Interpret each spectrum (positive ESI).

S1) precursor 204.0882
41.0381|413[C3H5+] 43.0176|268[C2H3O+] 56.0493|289[C3H6N+] 57.0329|346[C3H5O+] 60.0801|115[C3H10N+] 68.0494|866[C4H6N+] 84.0443|861[C4H6NO+] 84.0807|128[C5H10N+]
85.0281|1000[C4H5O2+] 94.0648|146[C6H8N+]
Assignment: Ion formula C8H14NO5+; adduct and structure open. Confidence 1.00. RT 717 s.

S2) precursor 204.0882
60.0806|149[C3H10N+] 84.0442|113[C4H6NO+] 85.0281|501[C4H5O2+] 114.0548|116[C5H8NO2+] 130.0497|226[C5H8NO3+] 140.0707|80[C7H10NO2+] 142.0498|254[C6H8NO3+] 145.0488|116[C6H9O4+]
186.0763|1000[C8H12NO4+] 204.0868|233[precursor]
Assignment: Ion formula C8H14NO5+; adduct and structure open. Confidence 1.00. RT 719 s.

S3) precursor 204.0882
57.0332|92[C3H5O+] 60.0805|105[C3H10N+] 68.0492|99[C4H6N+] 84.0443|627[C4H6NO+] 85.0283|1000[C4H5O2+] 114.0547|357[C5H8NO2+] 130.0499|167[C5H8NO3+] 140.0705|144[C7H10NO2+]
142.0495|165[C6H8NO3+] 186.0763|151[C8H12NO4+]
Assignment: Ion formula C8H14NO5+; adduct and structure open. Likely class: Carboxylic acids and derivatives. Confidence 0.99. RT 719 s.
Ranked candidates for C8H13NO5 [M+H]+: 20% 1-(2,3-dihydroxypropyl)-5-oxopyrrolidine-2-carboxylic acid, O=C(O)C1CCC(=O)N1CC(O)CO | 7% 2-(oxiran-2-ylmethylamino)pentanedioic acid, O=C(O)CCC(NCC1CO1)C(=O)O | 73% something else

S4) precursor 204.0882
41.0381|391[C3H5+] 43.0176|210[C2H3O+] 54.0335|154[C3H4N+] 56.0494|350[C3H6N+] 57.0333|374[C3H5O+] 68.0493|971[C4H6N+] 82.0650|113[C5H8N+] 84.0443|1000[C4H6NO+]
85.0281|800[C4H5O2+] 94.0650|155[C6H8N+]
Assignment: Ion formula C8H14NO5+; adduct and structure open. Confidence 1.00. RT 720 s.

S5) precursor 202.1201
46.0650|146 70.0648|455[C4H8N+] 71.0485|83 71.0599|240[C3H7N2+] 88.0751|108 88.0845|65 140.1189|53[C7H14N3+] 142.0862|33
158.1287|122[C7H16N3O+] 202.1185|1000[precursor]
Assignment: Tentative: 2-Oxo-5-(3,3-dimethylguanidine-1-yl)pentanoic acid (C8H15N3O3, [M+H]+), CN(C)C(=N)NCCCC(=O)C(=O)O, or a close isomer. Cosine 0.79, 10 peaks. RT 720 s.

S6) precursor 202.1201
41.0380|39 43.0535|90[C3H7+] 46.0649|465[C2H8N+] 69.0333|40 70.0649|950[C4H8N+] 71.0487|337[C4H7O+] 71.0598|1000[C3H7N2+] 88.0865|103[C3H10N3+]
102.0907|50[C5H12NO+] 202.1200|54[precursor]
Assignment: Ion C8H16N3O3+, likely [M+H]+ of C8H15N3O3; structure open. Likely class: Carboxylic acids and derivatives. Confidence 0.95. RT 721 s.
Ranked candidates for C8H15N3O3 [M+H]+: 34% 2-Oxo-5-(3,3-dimethylguanidine-1-yl)pentanoic acid, CN(C)C(N)=NCCCC(=O)C(=O)O | 26% 5-(3,3'-dimethylguanidino)-2-oxopentanoate, CN=C(NC)NCCCC(=O)C(=O)O | 5% CN(C)NC=NCCCC(=O)C(=O)O | 35% something else

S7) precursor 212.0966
41.0381|127[C3H5+] 46.0647|49[C2H8N+] 58.0648|119[C3H8N+] 59.0488|102[C3H7O+] 72.0804|242[C4H10N+] 88.0755|38[C4H10NO+] 90.0912|384[C4H12NO+] 123.0108|370[C3H7O3S+]
168.0687|190[C5H14NO3S+] 212.0951|1000[precursor]
Assignment: Ion formula C7H18NO4S+; adduct and structure open. Likely class: Organic sulfonic acids and derivatives. Confidence 1.00. RT 723 s.

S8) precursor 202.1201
43.0540|187 46.0648|685 69.0331|46[C4H5O+] 70.0650|925[C4H8N+] 71.0486|386 71.0598|1000[C3H7N2+] 88.0856|96 115.0391|48[C5H7O3+]
142.0858|52 202.1185|47[precursor]
Assignment: C8H15N3O3, [M+H]+: 2-Oxo-5-(3,3-dimethylguanidine-1-yl)pentanoic acid or an isomer (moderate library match). CN(C)C(=N)NCCCC(=O)C(=O)O. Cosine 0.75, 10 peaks. RT 724 s.

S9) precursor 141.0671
41.0383|227[C3H5+] 42.0336|44[C2H4N+] 54.0337|779[C3H4N+] 55.0413|36 67.0415|32 68.0496|199[C4H6N+] 81.0447|1000[C4H5N2+] 82.0524|88
95.0602|134[C5H7N2+]
Assignment: Ion C6H9N2O2+, likely [M+H]+ of C6H8N2O2; structure open. Confidence 1.00. RT 727 s.
Ranked candidates for C6H8N2O2 [M+H]+: 39% imidazole propionate, O=C(O)CCc1c[nH]cn1 | 5% O=C(O)CC1C=CNC=N1 (in silico) | 4% 2-(1,2-dihydropyrazin-2-yl)acetic acid, O=C(O)CC1C=NC=CN1 | 52% something else

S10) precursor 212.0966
41.0382|134[C3H5+] 46.0648|52[C2H8N+] 58.0650|101[C3H8N+] 59.0488|101[C3H7O+] 72.0807|224[C4H10N+] 88.0758|43[C4H10NO+] 90.0913|398[C4H12NO+] 123.0110|356[C3H7O3S+]
168.0687|194[C5H14NO3S+] 212.0953|1000[precursor]
Assignment: Ion formula C7H18NO4S+; adduct and structure open. Likely class: Organic sulfonic acids and derivatives. Confidence 1.00. RT 728 s.

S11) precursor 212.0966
41.0382|504[C3H5+] 42.0336|43[C2H4N+] 44.0493|152[C2H6N+] 45.0332|186[C2H5O+] 46.0650|93[C2H8N+] 58.0650|1000[C3H8N+] 59.0492|62[C3H7O+] 70.0654|61[C4H8N+]
72.0805|240[C4H10N+] 88.0756|122[C4H10NO+]
Assignment: Ion formula C7H18NO4S+; adduct and structure open. Likely class: Organic sulfonic acids and derivatives. Confidence 0.98. RT 728 s.

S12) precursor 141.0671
41.0382|221[C3H5+] 42.0335|35 54.0336|679[C3H4N+] 55.0416|35 68.0492|208[C4H6N+] 81.0446|1000[C4H5N2+] 82.0523|71 95.0601|145[C5H7N2+]
Assignment: Ion C6H9N2O2+, likely [M+H]+ of C6H8N2O2; structure open. Confidence 1.00. RT 730 s.
Ranked candidates for C6H8N2O2 [M+H]+: 39% imidazole propionate, O=C(O)CCc1c[nH]cn1 | 5% O=C(O)CC1C=CNC=N1 (in silico) | 4% 2-(1,2-dihydropyrazin-2-yl)acetic acid, O=C(O)CC1C=NC=CN1 | 52% something else

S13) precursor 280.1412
72.0805|456[C4H10N+] 84.0804|126[C5H10N+] 118.0857|287[C5H12NO2+] 130.0861|288[C6H12NO2+] 150.0910|249[C9H12NO+] 196.0967|810[C10H14NO3+] 198.1127|218[C10H16NO3+] 216.1230|1000[C10H18NO4+]
244.1178|786[C11H18NO5+] 262.1283|578[C11H20NO6+]
Assignment: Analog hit: a known compound | CC(C)(C)C(N)C(=O)OCC(=O)C(O)C(O)C(O)CO | [M+H]+ | delta -14.0157 | -CH2. (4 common, 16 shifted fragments) Likely C11H21NO7, observed as [M+H]+. Probably one CH2 fewer (demethylated form or lower homolog); the site is not known. The link is tentative. RT 731 s.

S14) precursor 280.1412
45.0332|202[C2H5O+] 55.0541|655[C4H7+] 56.0493|188[C3H6N+] 57.0331|185[C3H5O+] 72.0803|1000[C4H10N+] 84.0803|744[C5H10N+] 87.0310|326 112.0387|178[C5H6NO2+]
114.0911|257[C6H12NO+] 150.0913|281[C9H12NO+]
Assignment: Ion C11H22NO7+, likely [M+H]+ of C11H21NO7; structure open. Confidence 0.95. RT 731 s.
Ranked candidates for C11H21NO7 [M+H]+: 10% CC(C)C(NCC(=O)C(O)C(O)C(O)CO)C(=O)O | 9% N-(1-deoxy-fructopyranos-1-yl)-valine betaine, CC(C)C(NCC1(O)OCC(O)C(O)C1O)C(=O)O | 7% N-(1-Deoxy-1-fructosyl)valine, CC(C)C(NCC1(O)OC(CO)C(O)C1O)C(=O)O | 74% something else

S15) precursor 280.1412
118.0860|42[C5H12NO2+] 196.0968|66[C10H14NO3+] 216.1218|158[C10H18NO4+] 234.1331|112[C10H20NO5+] 244.1180|293[C11H18NO5+] 262.1288|1000[C11H20NO6+] 280.1394|214[precursor]
Assignment: Ion C11H22NO7+, likely [M+H]+ of C11H21NO7; structure open. Likely class: Carboxylic acids and derivatives. Confidence 0.99. RT 732 s.
Ranked candidates for C11H21NO7 [M+H]+: 10% CC(C)C(NCC(=O)C(O)C(O)C(O)CO)C(=O)O | 8% N-(1-Deoxy-1-fructosyl)valine, CC(C)C(NCC1(O)OC(CO)C(O)C1O)C(=O)O | 8% N-(1-deoxy-fructopyranos-1-yl)-valine betaine, CC(C)C(NCC1(O)OCC(O)C(O)C1O)C(=O)O | 74% something else

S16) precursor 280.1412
72.0806|485[C4H10N+] 84.0801|157[C5H10N+] 118.0857|223[C5H12NO2+] 130.0864|191[C6H12NO2+] 150.0916|319[C9H12NO+] 196.0970|750[C10H14NO3+] 198.1122|225[C10H16NO3+] 216.1231|1000[C10H18NO4+]
244.1180|622[C11H18NO5+] 262.1287|501[C11H20NO6+]
Assignment: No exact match. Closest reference: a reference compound, CC(C)(C)C(N)C(=O)OCC(=O)C(O)C(O)C(O)CO ([M+H]+ 294.1547), shifted by -14.0157 (-CH2). 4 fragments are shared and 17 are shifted. So [M+H]+ of C11H21NO7. Reads as one CH2 fewer (demethylated form or lower homolog). The scaffold is a hypothesis. RT 733 s.

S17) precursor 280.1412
55.0537|639[C4H7+] 57.0333|246[C3H5O+] 59.0367|289 69.0335|273[C4H5O+] 72.0806|1000[C4H10N+] 84.0808|1000[C5H10N+] 85.0284|219[C4H5O2+] 87.0308|395
114.0912|228[C6H12NO+] 150.0910|397[C9H12NO+]
Assignment: Ion C11H22NO7+, likely [M+H]+ of C11H21NO7; structure open. Confidence 0.95. RT 733 s.
Ranked candidates for C11H21NO7 [M+H]+: 10% CC(C)C(NCC(=O)C(O)C(O)C(O)CO)C(=O)O | 9% N-(1-deoxy-fructopyranos-1-yl)-valine betaine, CC(C)C(NCC1(O)OCC(O)C(O)C1O)C(=O)O | 7% N-(1-Deoxy-1-fructosyl)valine, CC(C)C(NCC1(O)OC(CO)C(O)C1O)C(=O)O | 74% something else

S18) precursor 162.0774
56.0496|117[C3H6N+] 84.0443|995[C4H6NO+] 102.0545|48[C4H8NO2+ (*CCC(N)C(=O)O)] 116.0706|1000[C5H10NO2+] 126.0556|50 130.0496|503[C5H8NO3+] 144.0663|53[C6H10NO3+] 145.0496|148[C6H9O4+]
162.0759|169[precursor]
Assignment: [M+H]+, C6H11NO4, COC(=O)CCC(N)C(=O)O, Glutamic acid gamma methyl ester [level 2] Regioisomers cannot be ruled out by MS2. RT 734 s.

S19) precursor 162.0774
41.0380|198[C3H5+] 44.0489|53[C2H6N+] 56.0493|1000[C3H6N+] 84.0444|206[C4H6NO+]
Assignment: Ion C6H12NO4+, likely [M+H]+ of C6H11NO4; structure open. Likely class: Carboxylic acids and derivatives. Confidence 0.99. RT 735 s.
Ranked candidates for C6H11NO4 [M+H]+: 26% Glutamic acid gamma methyl ester, COC(=O)CCC(N)C(=O)O | 14% methyl glutamate, COC(=O)C(N)CCC(=O)O | 60% something else

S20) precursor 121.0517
52.0175|35[C3H2N+] 67.0286|113[C3H3N2+] 94.0398|448[C4H4N3+] 121.0508|1000[precursor]
Assignment: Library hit: Purine; C5H4N4; [M+H]+; c1ncc2nc[nH]c2n1. A positional isomer or stereoisomer could give the same spectrum. (Organoheterocyclic compounds / Imidazopyrimidines). RT 736 s.

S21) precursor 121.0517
40.0177|309[C2H2N+] 43.0283|46 52.0178|201[C3H2N+] 67.0289|1000[C3H3N2+] 77.0129|35 94.0395|276[C4H4N3+] 121.0504|37[precursor]
Assignment: Neutral formula C5H4N4 ([M+H]+); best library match Purine, SMILES c1ncc2nc[nH]c2n1. A positional isomer or stereoisomer could give the same spectrum. (Imidazopyrimidines). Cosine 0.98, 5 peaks. RT 737 s.

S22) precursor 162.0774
41.0380|149[C3H5+] 44.0490|94[C2H6N+] 56.0492|1000[C3H6N+] 84.0444|161[C4H6NO+]
Assignment: Ion C6H12NO4+, likely [M+H]+ of C6H11NO4; structure open. Likely class: Carboxylic acids and derivatives. Confidence 0.99. RT 738 s.
Ranked candidates for C6H11NO4 [M+H]+: 26% Glutamic acid gamma methyl ester, COC(=O)CCC(N)C(=O)O | 14% methyl glutamate, COC(=O)C(N)CCC(=O)O | 60% something else

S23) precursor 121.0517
43.0294|19 52.0177|28[C3H2N+] 67.0287|112[C3H3N2+] 94.0399|526[C4H4N3+] 121.0508|1000[precursor]
Assignment: [M+H]+ of Purine (C5H4N4); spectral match. n1cnc2[nH]cnc2c1. Belongs to Organoheterocyclic compounds / Imidazopyrimidines. RT 741 s.

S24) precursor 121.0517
40.0177|398[C2H2N+] 52.0177|160[C3H2N+] 67.0288|1000[C3H3N2+] 77.0131|30 94.0400|297[C4H4N3+] 121.0501|47[precursor]
Assignment: [M+H]+ of Purine (C5H4N4); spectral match. c1ncc2nc[nH]c2n1. Belongs to Organoheterocyclic compounds / Imidazopyrimidines. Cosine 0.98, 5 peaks. RT 742 s.

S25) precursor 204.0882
84.0440|104[C4H6NO+] 114.0544|106[C5H8NO2+] 130.0499|255[C5H8NO3+] 140.0700|85[C7H10NO2+] 142.0499|217[C6H8NO3+] 144.0650|50[C6H10NO3+] 158.0806|35 168.0652|74[C8H10NO3+]
186.0758|1000[C8H12NO4+] 204.0867|224[precursor]
Assignment: Ion formula C8H14NO5+; adduct and structure open. Likely class: Carboxylic acids and derivatives. Confidence 1.00. RT 747 s.

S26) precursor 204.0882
57.0334|136[C3H5O+] 68.0493|154[C4H6N+] 84.0444|1000[C4H6NO+] 94.0647|70 112.0753|115[C6H10NO+] 114.0547|661[C5H8NO2+] 130.0497|289[C5H8NO3+] 140.0704|233[C7H10NO2+]
142.0493|224[C6H8NO3+] 186.0759|274[C8H12NO4+]
Assignment: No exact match. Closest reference: Glucosamine, NC1C(O)OC(CO)C(O)C1O ([M+H-H2O]+ 162.0761), shifted by +42.0106 (+C2H2O). (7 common, 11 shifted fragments) That gives C8H14NO5+. The formula is firmer than the structure. RT 748 s.

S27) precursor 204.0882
41.0382|341[C3H5+] 42.0341|63[C2H4N+] 54.0334|111[C3H4N+] 56.0492|230[C3H6N+] 57.0333|191[C3H5O+] 68.0493|882[C4H6N+] 82.0650|94[C5H8N+] 84.0443|1000[C4H6NO+]
94.0649|108[C6H8N+] 114.0546|72[C5H8NO2+]
Assignment: Ion formula C8H14NO5+; adduct and structure open. Confidence 1.00. RT 748 s.

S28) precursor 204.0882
84.0441|103[C4H6NO+] 114.0547|93[C5H8NO2+] 126.0556|38 130.0498|255[C5H8NO3+] 140.0707|85[C7H10NO2+] 142.0500|242[C6H8NO3+] 144.0656|86[C6H10NO3+] 168.0655|88[C8H10NO3+]
186.0763|1000[C8H12NO4+] 204.0871|239[precursor]
Assignment: Ion formula C8H14NO5+; adduct and structure open. Likely class: Carboxylic acids and derivatives. Confidence 1.00. RT 749 s.

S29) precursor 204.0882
41.0381|400[C3H5+] 42.0336|76[C2H4N+] 54.0333|139[C3H4N+] 56.0491|401[C3H6N+] 57.0332|204[C3H5O+] 67.0544|73[C5H7+] 68.0491|903[C4H6N+] 82.0651|130[C5H8N+]
84.0445|1000[C4H6NO+] 94.0652|157[C6H8N+]
Assignment: Ion formula C8H14NO5+; adduct and structure open. Confidence 1.00. RT 750 s.

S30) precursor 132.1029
41.0382|949[C3H5+] 42.0331|158[C2H4N+] 44.0494|1000[C2H6N+] 45.0332|182[C2H5O+] 55.0549|108[C4H7+] 56.0496|670[C3H6N+] 57.0575|371 58.0646|115[C3H8N+]
62.9287|216 70.0646|89[C4H8N+]
Assignment: Ion C6H14NO2+, likely [M+H]+ of C6H13NO2; structure open. Likely class: Carboxylic acids and derivatives. Confidence 0.97. RT 752 s.
Ranked candidates for C6H13NO2 [M+H]+: 39% Leucine, CC(C)CC(N)C(=O)O | 20% Isoleucine, CCC(C)C(N)C(=O)O | 41% something else

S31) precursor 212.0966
41.0381|125[C3H5+] 45.0330|43[C2H5O+] 46.0649|51[C2H8N+] 58.0649|108[C3H8N+] 59.0489|99[C3H7O+] 72.0805|263[C4H10N+] 90.0912|375[C4H12NO+] 123.0108|355[C3H7O3S+]
168.0686|172[C5H14NO3S+] 212.0952|1000[precursor]
Assignment: Ion formula C7H18NO4S+; adduct and structure open. Likely class: Organic sulfonic acids and derivatives. Confidence 1.00. RT 753 s.

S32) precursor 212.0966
41.0381|471[C3H5+] 44.0491|145[C2H6N+] 45.0331|167[C2H5O+] 46.0650|96[C2H8N+] 58.0650|1000[C3H8N+] 59.0489|91[C3H7O+] 70.0648|33 72.0805|219[C4H10N+]
88.0755|124[C4H10NO+] 123.0106|40[C3H7O3S+]
Assignment: Ion formula C7H18NO4S+; adduct and structure open. Likely class: Organic sulfonic acids and derivatives. Confidence 0.98. RT 753 s.

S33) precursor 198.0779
41.0380|109[C3H5+] 53.0384|453[C4H5+] 55.0175|99[C3H3O+] 68.0492|136[C4H6N+] 80.0495|497[C5H6N+] 81.0334|1000[C5H5O+] 96.0440|453[C5H6NO+] 108.0441|426[C6H6NO+]
109.0527|321[C6H7NO+•] 136.0384|373[C7H6NO2+]
Assignment: Ion formula C9H12NO4+; adduct and structure open. Confidence 0.94. RT 755 s.
Ranked candidates for C9H11NO4 [M+H]+: 13% alapyridaine, CC(C(=O)[O-])[n+]1cc(O)ccc1CO | 4% CC(O)C(C(=O)O)n1ccc(=O)cc1 (in silico) | 83% something else

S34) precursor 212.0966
41.0381|129[C3H5+] 45.0333|39[C2H5O+] 46.0648|61[C2H8N+] 58.0647|112[C3H8N+] 59.0488|106[C3H7O+] 72.0804|261[C4H10N+] 90.0912|421[C4H12NO+] 123.0108|401[C3H7O3S+]
168.0688|178[C5H14NO3S+] 212.0952|1000[precursor]
Assignment: Ion formula C7H18NO4S+; adduct and structure open. Likely class: Organic sulfonic acids and derivatives. Confidence 1.00. RT 756 s.

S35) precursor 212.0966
41.0382|534[C3H5+] 42.0336|44[C2H4N+] 44.0491|150[C2H6N+] 45.0332|179[C2H5O+] 46.0648|71[C2H8N+] 58.0650|1000[C3H8N+] 59.0487|68[C3H7O+] 70.0650|58[C4H8N+]
72.0805|212[C4H10N+] 88.0756|149[C4H10NO+]
Assignment: Ion formula C7H18NO4S+; adduct and structure open. Likely class: Organic sulfonic acids and derivatives. Confidence 0.98. RT 757 s.

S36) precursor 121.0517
40.0176|314[C2H2N+] 43.0289|36 52.0179|213[C3H2N+] 67.0290|1000[C3H3N2+] 94.0397|247[C4H4N3+] 121.0493|39
Assignment: Neutral formula C5H4N4 ([M+H]+); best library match Purine, SMILES c1ncc2nc[nH]c2n1. Compound class: Organoheterocyclic compounds / Imidazopyrimidines. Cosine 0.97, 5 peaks. RT 770 s.

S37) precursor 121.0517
40.0179|347[C2H2N+] 43.0294|41 52.0179|196[C3H2N+] 67.0290|1000[C3H3N2+] 94.0400|263[C4H4N3+] 121.0512|44[precursor]
Assignment: Level 2: Purine | C5H4N4 | [M+H]+ | c1ncc2nc[nH]c2n1. (Imidazopyrimidines). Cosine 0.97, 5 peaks. RT 774 s.

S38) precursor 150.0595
56.0492|938[C3H6N+] 61.0103|278[C2H5S+] 74.0234|49[C2H4NO2+] 74.0601|58[C3H8NO+] 87.0259|76[C4H7S+] 102.0551|264[C4H8NO2+] 104.0524|1000[C4H10NS+] 133.0314|620[C5H9O2S+]
150.0602|138
Assignment: [M+H]+, C5H11NO2S, CSCCC(N)C(=O)O, Methionine [level 2]. Belongs to Carboxylic acids and derivatives. RT 776 s.

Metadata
Source: Mus musculus
Mass spectrometer: Agilent 6545 series quadrupole
Run details: material: feces; strain: C57BL/6; time: day 14; mouse group: C
Project: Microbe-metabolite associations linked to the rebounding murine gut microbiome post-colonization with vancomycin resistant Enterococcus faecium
